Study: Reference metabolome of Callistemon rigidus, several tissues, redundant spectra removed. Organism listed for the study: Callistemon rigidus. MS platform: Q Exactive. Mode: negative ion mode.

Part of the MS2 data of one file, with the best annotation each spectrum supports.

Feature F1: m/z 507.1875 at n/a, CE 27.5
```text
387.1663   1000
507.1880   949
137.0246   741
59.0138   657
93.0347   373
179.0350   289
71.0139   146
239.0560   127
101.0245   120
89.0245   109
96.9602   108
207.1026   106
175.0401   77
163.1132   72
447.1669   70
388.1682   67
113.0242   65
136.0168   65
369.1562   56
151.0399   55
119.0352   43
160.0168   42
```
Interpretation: Ion C25H31O11-, likely [M-H]- of C25H32O11; structure open. Estimated probability 1.00.
Structure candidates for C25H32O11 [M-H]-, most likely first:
  O=C(O)CC1CCC(=O)C1CC=CCCOC1OC(COC(=O)c2ccc(O)cc2)C(O)C(O)C1O (in silico) 12%
  other 88%
Fragment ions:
  59.0138 = C2H3O2-
  71.0139 = C3H3O2-
  89.0245 = C3H5O3-
  93.0347 = C6H5O-
  101.0245 = C4H5O3-
  113.0242 = C5H5O3-
  119.0352 = C4H7O4-
  137.0246 = C7H5O3-
  151.0399 = C8H7O3-
  163.1132 = C11H15O-
  175.0401 = C10H7O3-
  179.0350 = C9H7O4-
  207.1026 = C12H15O3-
  239.0560 = C11H11O6-
  369.1562 = C18H25O8-
  387.1663 = C18H27O9-
  447.1669 = C23H27O9-
  507.1880 = C25H31O11- (precursor)

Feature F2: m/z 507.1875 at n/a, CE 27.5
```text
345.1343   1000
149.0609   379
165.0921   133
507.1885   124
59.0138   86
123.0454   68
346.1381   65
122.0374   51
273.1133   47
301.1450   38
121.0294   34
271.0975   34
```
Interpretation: Ion C25H31O11-, likely [M-H]- of C25H32O11; structure open. Estimated probability 0.95.
Fragment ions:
  59.0138 = C2H3O2-
  123.0454 = C7H7O2-
  149.0609 = C9H9O2-
  165.0921 = C10H13O2-
  273.1133 = C16H17O4-
  345.1343 = C19H21O6-
  507.1885 = C25H31O11- (precursor)

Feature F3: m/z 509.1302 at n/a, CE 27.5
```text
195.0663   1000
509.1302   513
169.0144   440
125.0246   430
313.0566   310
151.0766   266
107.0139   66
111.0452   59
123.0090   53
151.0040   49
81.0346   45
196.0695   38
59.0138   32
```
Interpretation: Ion formula C23H25O13-; adduct and structure open. Estimated probability 1.00.
Fragment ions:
  81.0346 = C5H5O-
  111.0452 = C6H7O2-
  125.0246 = C6H5O3-
  151.0766 = C9H11O2-
  169.0144 = C7H5O5-
  195.0663 = C10H11O4-
  313.0566 = C13H13O9-
  509.1302 = C23H25O13- (precursor)

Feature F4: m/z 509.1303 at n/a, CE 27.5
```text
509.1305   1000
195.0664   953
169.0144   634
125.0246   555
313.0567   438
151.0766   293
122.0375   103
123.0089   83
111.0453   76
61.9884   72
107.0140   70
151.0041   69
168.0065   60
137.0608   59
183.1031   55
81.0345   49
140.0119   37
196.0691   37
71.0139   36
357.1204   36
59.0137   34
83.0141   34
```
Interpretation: Ion formula C23H25O13-; adduct and structure open. Estimated probability 1.00.
Fragment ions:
  81.0345 = C5H5O-
  111.0453 = C6H7O2-
  122.0375 = C7H6O2-•
  125.0246 = C6H5O3-
  137.0608 = C8H9O2-
  151.0766 = C9H11O2-
  169.0144 = C7H5O5-
  183.1031 = C10H15O3-
  195.0664 = C10H11O4-
  313.0567 = C13H13O9-
  509.1305 = C23H25O13- (precursor)

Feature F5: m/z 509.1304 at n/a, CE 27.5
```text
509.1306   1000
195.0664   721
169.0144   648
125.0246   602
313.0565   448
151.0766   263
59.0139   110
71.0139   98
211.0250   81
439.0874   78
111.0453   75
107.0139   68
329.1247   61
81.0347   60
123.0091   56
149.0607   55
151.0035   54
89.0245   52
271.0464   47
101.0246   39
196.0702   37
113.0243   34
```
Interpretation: Ion formula C23H25O13-; adduct and structure open. Estimated probability 1.00.
Fragment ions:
  59.0139 = C2H3O2-
  71.0139 = C3H3O2-
  81.0347 = C5H5O-
  89.0245 = C3H5O3-
  101.0246 = C4H5O3-
  111.0453 = C6H7O2-
  113.0243 = C5H5O3-
  125.0246 = C6H5O3-
  149.0607 = C9H9O2-
  151.0766 = C9H11O2-
  169.0144 = C7H5O5-
  195.0664 = C10H11O4-
  211.0250 = C9H7O6-
  271.0464 = C11H11O8-
  313.0565 = C13H13O9-
  329.1247 = C15H21O8-
  439.0874 = C19H19O12-
  509.1306 = C23H25O13- (precursor)

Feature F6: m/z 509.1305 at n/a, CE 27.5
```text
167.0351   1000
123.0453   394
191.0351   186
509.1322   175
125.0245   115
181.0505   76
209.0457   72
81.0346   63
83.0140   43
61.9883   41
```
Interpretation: Ion C23H25O13-, likely [M-H]- of C23H26O13; structure open. Estimated probability 0.94.
Fragment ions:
  81.0346 = C5H5O-
  83.0140 = C4H3O2-
  123.0453 = C7H7O2-
  125.0245 = C6H5O3-
  167.0351 = C8H7O4-
  181.0505 = C9H9O4-
  191.0351 = C10H7O4-
  209.0457 = C10H9O5-
  509.1322 = C23H25O13- (precursor)

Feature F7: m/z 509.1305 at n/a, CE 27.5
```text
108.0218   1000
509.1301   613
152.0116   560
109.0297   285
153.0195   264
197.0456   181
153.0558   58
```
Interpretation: Ion C23H25O13-, likely [M-H]- of C23H26O13; structure open. Estimated probability 1.00.
Structure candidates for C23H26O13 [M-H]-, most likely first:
  COc1cc(C(=O)OCC2OC(Oc3ccc(O)c(C(=O)O)c3)C(O)C(O)C2O)cc(OC)c1OC (in silico) 12%
  other 88%
Fragment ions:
  108.0218 = C6H4O2-•
  109.0297 = C6H5O2-
  152.0116 = C7H4O4-•
  153.0195 = C7H5O4-
  153.0558 = C8H9O3-
  197.0456 = C9H9O5-
  509.1301 = C23H25O13- (precursor)

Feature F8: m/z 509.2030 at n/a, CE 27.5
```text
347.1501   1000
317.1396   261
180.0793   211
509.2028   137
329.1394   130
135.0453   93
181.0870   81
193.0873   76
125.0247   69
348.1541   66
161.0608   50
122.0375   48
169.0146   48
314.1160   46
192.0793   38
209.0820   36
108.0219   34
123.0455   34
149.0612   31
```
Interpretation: Ion C25H33O11-, likely [M-H]- of C25H34O11; structure open. Estimated probability 0.98.
Fragment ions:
  125.0247 = C6H5O3-
  135.0453 = C8H7O2-
  161.0608 = C10H9O2-
  169.0146 = C7H5O5-
  180.0793 = C10H12O3-•
  181.0870 = C10H13O3-
  193.0873 = C11H13O3-
  317.1396 = C18H21O5-
  329.1394 = C19H21O5-
  347.1501 = C19H23O6-
  509.2028 = C25H33O11- (precursor)

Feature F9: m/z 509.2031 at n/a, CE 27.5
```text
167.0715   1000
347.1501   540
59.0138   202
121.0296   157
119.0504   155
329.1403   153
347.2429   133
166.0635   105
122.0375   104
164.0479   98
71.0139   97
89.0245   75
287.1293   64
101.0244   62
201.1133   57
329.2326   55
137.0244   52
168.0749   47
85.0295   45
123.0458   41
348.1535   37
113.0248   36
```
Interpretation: Ion C25H33O11-, likely [M-H]- of C25H34O11; structure open. Estimated probability 0.98.
Fragment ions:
  59.0138 = C2H3O2-
  71.0139 = C3H3O2-
  85.0295 = C4H5O2-
  89.0245 = C3H5O3-
  101.0244 = C4H5O3-
  119.0504 = C8H7O-
  121.0296 = C7H5O2-
  122.0375 = C7H6O2-•
  123.0458 = C7H7O2-
  137.0244 = C7H5O3-
  166.0635 = C9H10O3-•
  167.0715 = C9H11O3-
  201.1133 = C10H17O4-
  287.1293 = C17H19O4-
  329.1403 = C19H21O5-
  347.1501 = C19H23O6-

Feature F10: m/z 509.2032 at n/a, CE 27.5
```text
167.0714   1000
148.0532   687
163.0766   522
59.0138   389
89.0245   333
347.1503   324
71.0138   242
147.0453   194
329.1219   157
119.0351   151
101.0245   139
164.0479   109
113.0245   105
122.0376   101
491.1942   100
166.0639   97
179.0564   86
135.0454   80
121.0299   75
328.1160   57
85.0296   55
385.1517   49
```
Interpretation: Ion C25H33O11-, likely [M-H]- of C25H34O11; structure open. Estimated probability 0.98.
Fragment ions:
  59.0138 = C2H3O2-
  71.0138 = C3H3O2-
  85.0296 = C4H5O2-
  89.0245 = C3H5O3-
  101.0245 = C4H5O3-
  113.0245 = C5H5O3-
  119.0351 = C4H7O4-
  121.0299 = C7H5O2-
  122.0376 = C7H6O2-•
  135.0454 = C8H7O2-
  147.0453 = C9H7O2-
  148.0532 = C9H8O2-•
  163.0766 = C10H11O2-
  164.0479 = C9H8O3-•
  167.0714 = C9H11O3-
  179.0564 = C6H11O6-
  347.1503 = C19H23O6-
  385.1517 = C18H25O9-
  491.1942 = C25H31O10-

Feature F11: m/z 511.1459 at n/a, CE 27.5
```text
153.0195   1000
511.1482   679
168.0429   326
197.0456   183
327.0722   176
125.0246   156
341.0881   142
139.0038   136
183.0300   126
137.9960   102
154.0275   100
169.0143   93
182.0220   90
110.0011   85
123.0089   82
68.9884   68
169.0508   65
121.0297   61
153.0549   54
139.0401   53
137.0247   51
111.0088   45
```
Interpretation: Ion C23H27O13-, likely [M-H]- of C23H28O13; structure open. Estimated probability 1.00.
Structure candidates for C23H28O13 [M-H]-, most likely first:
  COc1cc(OC2OC(COC(=O)c3cc(OC)c(O)c(OC)c3)C(O)C(O)C2O)cc(OC)c1O (in silico) 19%
  COc1cc(C(=O)OCC2OC(Oc3cc(O)c(OC)c(OC)c3)C(O)C(O)C2O)cc(OC)c1O 8%
  COc1cc(C(=O)OCC2OC(Oc3c(OC)cc(O)cc3OC)C(O)C(O)C2O)cc(OC)c1O 4%
  other 69%
Fragment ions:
  111.0088 = C5H3O3-
  121.0297 = C7H5O2-
  125.0246 = C6H5O3-
  137.0247 = C7H5O3-
  139.0401 = C7H7O3-
  153.0195 = C7H5O4-
  154.0275 = C7H6O4-•
  168.0429 = C8H8O4-•
  169.0143 = C7H5O5-
  169.0508 = C8H9O4-
  183.0300 = C8H7O5-
  197.0456 = C9H9O5-
  327.0722 = C14H15O9-
  341.0881 = C15H17O9-
  511.1482 = C23H27O13- (precursor)

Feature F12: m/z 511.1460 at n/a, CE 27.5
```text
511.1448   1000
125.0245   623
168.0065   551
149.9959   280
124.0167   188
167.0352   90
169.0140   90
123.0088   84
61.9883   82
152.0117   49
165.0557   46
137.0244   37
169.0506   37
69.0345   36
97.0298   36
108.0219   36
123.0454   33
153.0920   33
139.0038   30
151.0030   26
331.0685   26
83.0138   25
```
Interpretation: Ion formula C23H27O13-; adduct and structure open. Estimated probability 0.99.
Fragment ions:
  69.0345 = C4H5O-
  83.0138 = C4H3O2-
  97.0298 = C5H5O2-
  123.0454 = C7H7O2-
  124.0167 = C6H4O3-•
  125.0245 = C6H5O3-
  137.0244 = C7H5O3-
  153.0920 = C9H13O2-
  165.0557 = C9H9O3-
  167.0352 = C8H7O4-
  168.0065 = C7H4O5-•
  169.0140 = C7H5O5-
  169.0506 = C8H9O4-
  331.0685 = C13H15O10-
  511.1448 = C23H27O13- (precursor)
